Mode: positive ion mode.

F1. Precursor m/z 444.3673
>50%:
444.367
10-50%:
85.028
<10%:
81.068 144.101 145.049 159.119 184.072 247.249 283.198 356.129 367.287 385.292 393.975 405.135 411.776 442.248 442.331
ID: CAR 18:0;O, C25H49NO5, [M+H]+; acylcarnitine by its class-specific fragments. Eluted at 8.7 min.
Peak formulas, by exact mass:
  85.028 C4H5O2+
  144.101 C7H14NO2+
  145.049 C6H9O4+
  385.292 C22H41O5+ loss of C3H9N
  444.367 precursor

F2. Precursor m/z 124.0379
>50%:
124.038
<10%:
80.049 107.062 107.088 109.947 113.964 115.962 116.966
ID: No annotation. Eluted at 8.7 min.

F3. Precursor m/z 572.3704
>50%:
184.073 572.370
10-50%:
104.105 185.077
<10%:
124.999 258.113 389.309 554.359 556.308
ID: [M+H]+ of LPC 22:4, C30H54NO7P (rule-based lipid annotation). Eluted at 8.8 min.
Peak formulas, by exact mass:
  124.999 C2H6O4P+
  184.073 C5H15NO4P+
  554.359 C30H53NO6P+ loss of H2O
  572.370 precursor

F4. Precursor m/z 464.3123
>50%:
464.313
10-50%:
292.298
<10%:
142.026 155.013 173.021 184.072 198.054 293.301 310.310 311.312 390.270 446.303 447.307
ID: Likely formula C23H46NO6P ([M+H]+, ion C23H47NO6P+). Class: Glycerophospholipids. Confidence 0.95. Eluted at 8.8 min.
Possible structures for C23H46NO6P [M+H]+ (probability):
  CCCCCC=CCC=CCCCCCCCCNCCOP(=O)(O)OCC(O)CO (in silico) (0.14)
  none of these (0.86)
Peak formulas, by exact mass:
  142.026 C2H9NO4P+
  173.021 C3H10O6P+
  184.072 C5H15NO4P+
  292.298 C20H38N+
  464.313 precursor

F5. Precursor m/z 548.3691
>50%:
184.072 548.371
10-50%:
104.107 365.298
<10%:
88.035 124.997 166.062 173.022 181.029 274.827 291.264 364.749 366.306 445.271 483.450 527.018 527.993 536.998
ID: Lipid: LPC 20:2 (C28H54NO7P, [M+H]+). Eluted at 8.9 min.
Peak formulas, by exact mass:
  104.107 C5H14NO+
  166.062 C5H13NO3P+
  184.072 C5H15NO4P+
  445.271 C23H42O6P+
  548.371 precursor

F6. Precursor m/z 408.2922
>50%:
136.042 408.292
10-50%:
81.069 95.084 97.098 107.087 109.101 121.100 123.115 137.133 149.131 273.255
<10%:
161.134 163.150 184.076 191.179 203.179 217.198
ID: Likely formula C24H41NO2S ([M+H]+, ion C24H42NO2S+). Class: Prenol lipids. Confidence 0.93. Eluted at 8.9 min.
Possible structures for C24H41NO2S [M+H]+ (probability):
  COC(=O)C(N)CSCC=C(C)CCC=C(C)CCC=C(C)CCC=C(C)C (0.33)
  COC(=O)C(CS)NCC=C(C)CCC=C(C)CCC=C(C)CCC=C(C)C (0.05)
  COC(=O)C(N)CSC(C=C(C)CCC=C(C)C)CC=C(C)CCC=C(C)C (0.03)
  none of these (0.59)
Peak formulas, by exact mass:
  81.069 C6H9+
  95.084 C7H11+
  109.101 C8H13+
  121.100 C9H13+
  123.115 C9H15+
  136.042 C4H10NO2S+
  149.131 C11H17+
  161.134 C9H21S+
  191.179 C14H23+
  203.179 C15H23+
  217.198 C13H29S+
  408.292 precursor

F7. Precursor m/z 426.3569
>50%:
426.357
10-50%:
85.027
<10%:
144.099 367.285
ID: Ion formula C25H48NO4+; adduct and structure open. Class: Fatty Acyls. Confidence 1.00. Eluted at 8.9 min.
Peak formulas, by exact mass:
  85.027 C4H5O2+
  426.357 precursor

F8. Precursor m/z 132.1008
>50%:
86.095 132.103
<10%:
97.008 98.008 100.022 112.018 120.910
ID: Not annotated. Eluted at 8.9 min.

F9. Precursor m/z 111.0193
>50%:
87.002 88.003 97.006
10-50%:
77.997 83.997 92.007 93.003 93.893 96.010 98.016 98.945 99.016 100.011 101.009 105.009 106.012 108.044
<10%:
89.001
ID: Unassigned. Eluted at 9.0 min.

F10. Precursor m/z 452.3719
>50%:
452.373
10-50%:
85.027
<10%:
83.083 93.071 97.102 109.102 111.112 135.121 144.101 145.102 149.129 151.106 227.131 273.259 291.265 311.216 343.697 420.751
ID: Ion formula C27H50NO4+; adduct and structure open. Class: Fatty Acyls. Confidence 0.99. Eluted at 9.1 min.
Peak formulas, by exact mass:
  85.027 C4H5O2+
  144.101 C7H14NO2+
  452.373 precursor

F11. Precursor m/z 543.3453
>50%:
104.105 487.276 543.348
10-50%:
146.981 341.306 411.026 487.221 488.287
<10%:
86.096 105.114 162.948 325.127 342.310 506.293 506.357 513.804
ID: No annotation. Eluted at 9.2 min.

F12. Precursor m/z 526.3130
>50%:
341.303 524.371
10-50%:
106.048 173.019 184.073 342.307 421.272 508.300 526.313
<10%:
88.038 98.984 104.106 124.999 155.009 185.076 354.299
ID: [M+H]+ of LPS 18:0, C24H48NO9P. Confidence 0.92. Eluted at 9.3 min.
Peak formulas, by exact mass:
  88.038 C3H6NO2+
  98.984 H4O4P+
  104.106 C5H14NO+
  124.999 C2H6O4P+
  155.009 C3H8O5P+
  173.019 C3H10O6P+
  184.073 C5H15NO4P+
  341.303 C21H41O3+
  354.299 C21H40NO3+
  508.300 C24H47NO8P+ loss of H2O
  526.313 precursor

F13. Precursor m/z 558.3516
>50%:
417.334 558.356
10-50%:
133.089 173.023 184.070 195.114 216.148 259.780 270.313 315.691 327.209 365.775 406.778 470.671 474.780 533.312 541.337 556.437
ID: Level 4: C29H53NO7P+. Eluted at 9.4 min.
Peak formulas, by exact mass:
  195.114 C8H20O3P+
  270.313 C18H40N+
  417.334 C27H45O3+
  558.356 precursor

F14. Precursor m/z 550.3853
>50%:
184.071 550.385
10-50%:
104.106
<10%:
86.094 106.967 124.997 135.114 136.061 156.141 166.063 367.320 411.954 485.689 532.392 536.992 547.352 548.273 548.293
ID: Fragments are those of a lysophosphatidylcholine. Mass fits LPC 20:1, C28H56NO7P, as [M+H]+. Double-bond position and branching are not determined. Eluted at 9.4 min.
Peak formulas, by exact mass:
  104.106 C5H14NO+
  136.061 C4H10NO4+
  367.320 C23H43O3+
  550.385 precursor

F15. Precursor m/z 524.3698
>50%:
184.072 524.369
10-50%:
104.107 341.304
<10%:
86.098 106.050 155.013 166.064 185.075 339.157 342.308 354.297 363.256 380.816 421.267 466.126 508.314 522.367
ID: LPC 18:0, C26H54NO7P, [M+H]+; lysophosphatidylcholine by its class-specific fragments. Branching and the place of the chain on the backbone are not determined. Eluted at 9.4 min.
Peak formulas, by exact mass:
  104.107 C5H14NO+
  106.050 C3H8NO3+
  166.064 C12H8N+
  184.072 C5H15NO4P+
  341.304 C21H41O3+
  354.297 C21H40NO3+
  421.267 C21H42O6P+

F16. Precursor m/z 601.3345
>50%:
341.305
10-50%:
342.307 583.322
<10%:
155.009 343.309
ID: [M+H]+ of LPI 18:0, C27H53O12P. Confidence 0.94. Eluted at 9.5 min.
Peak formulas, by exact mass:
  155.009 C3H8O5P+
  341.305 C21H41O3+
  583.322 C27H52O11P+ loss of H2O

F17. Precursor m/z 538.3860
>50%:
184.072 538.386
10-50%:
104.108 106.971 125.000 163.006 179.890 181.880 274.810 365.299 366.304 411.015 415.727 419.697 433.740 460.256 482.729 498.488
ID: Level 3: LPC 19:0 | C27H56NO7P | [M+H]+. Eluted at 9.6 min.
Peak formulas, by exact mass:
  125.000 C2H6O4P+
  184.072 C5H15NO4P+
  538.386 precursor

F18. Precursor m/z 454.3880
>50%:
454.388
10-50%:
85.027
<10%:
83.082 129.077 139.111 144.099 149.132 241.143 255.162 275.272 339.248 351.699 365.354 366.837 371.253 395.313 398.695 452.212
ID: Ion formula C27H52NO4+; adduct and structure open. Class: Fatty Acyls. Confidence 0.98. Eluted at 9.7 min.
Peak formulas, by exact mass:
  85.027 C4H5O2+
  139.111 C9H15O+
  149.132 C11H17+
  241.143 C13H21O4+
  275.272 C20H35+
  395.313 C24H43O4+ loss of C3H9N
  454.388 precursor

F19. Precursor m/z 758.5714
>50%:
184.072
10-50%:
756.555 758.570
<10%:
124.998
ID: Not annotated. Eluted at 10.1 min.

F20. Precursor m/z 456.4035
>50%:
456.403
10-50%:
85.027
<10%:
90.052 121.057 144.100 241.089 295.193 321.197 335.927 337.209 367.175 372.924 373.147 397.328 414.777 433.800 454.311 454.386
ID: CAR 20:0, C27H53NO4, [M+H]+; acylcarnitine by its class-specific fragments. Eluted at 10.3 min.
Peak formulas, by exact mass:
  85.027 C4H5O2+
  397.328 C24H45O4+ loss of C3H9N
  456.403 precursor

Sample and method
Species: Mus musculus
MS platform: maXis
Health: autism spectrum disorder model
Title: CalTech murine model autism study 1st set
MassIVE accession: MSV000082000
